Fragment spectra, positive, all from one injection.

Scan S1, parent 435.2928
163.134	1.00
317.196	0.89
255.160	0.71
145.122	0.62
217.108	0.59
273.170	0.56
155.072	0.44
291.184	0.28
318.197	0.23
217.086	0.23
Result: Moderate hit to Bis[2-(2-butoxyethoxy)ethyl] hexandioate, CCCCOCCOCCOC(=O)CCCCC(=O)OCCOCCOCCCC; C22H42O8 as [M+H]+. The formula is firmer than the structure. Retention time: 6.0 min.
Peak assignments: 317.196 C16H29O6+ loss of C6H14O2; 273.170 C14H25O5+ loss of C8H18O3; 217.108 C10H17O5+; 163.134 C8H19O3+; 155.072 C8H11O3+; 145.122 C8H17O2+

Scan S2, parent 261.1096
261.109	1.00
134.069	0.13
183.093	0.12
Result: C13H18NaO4+; most likely C13H18O4 as [M+Na]+. No structure assigned. Likely class: Benzene and substituted derivatives. Another ion of the same compound would help confirm this. Estimated probability 0.91. Retention time: 9.8 min.

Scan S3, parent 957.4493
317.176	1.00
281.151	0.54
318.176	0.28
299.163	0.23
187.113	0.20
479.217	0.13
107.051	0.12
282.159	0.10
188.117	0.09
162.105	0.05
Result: The ion is C50H69O18+. Estimated probability 0.94. Retention time: 3.2 min.
Possible structures for C25H34O9 [2M+H]+ (probability): 30% OCC1OC(OC(CCc2ccc(O)cc2)CC(O)CCc2ccc(O)cc2)C(O)C(O)C1O; 70% other
Peak assignments: 317.176 C19H25O4+; 299.163 C19H23O3+; 281.151 C19H21O2+; 187.113 C13H15O+; 107.051 C7H7O+

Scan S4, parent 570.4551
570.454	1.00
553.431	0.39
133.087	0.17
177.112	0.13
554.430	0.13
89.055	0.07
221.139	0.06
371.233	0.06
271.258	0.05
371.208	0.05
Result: The ion is C29H64NO9+. Likely class: Organooxygen compounds. Estimated probability 0.97. Retention time: 6.7 min.
Peak assignments: 570.454 C29H64NO9+ (precursor); 554.430 C28H60NO9+ loss of CH4; 553.431 C29H61O9+ loss of NH3; 221.139 C10H21O5+; 177.112 C8H17O4+; 133.087 C6H13O3+

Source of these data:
Sample origin: Homo sapiens
Mass spectrometer: maXis
Clinical group: deceased
Material: skin swab
Method: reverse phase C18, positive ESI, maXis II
Treatment: decomposition of donor body outdoors
Extract: 80% methanol
Dataset: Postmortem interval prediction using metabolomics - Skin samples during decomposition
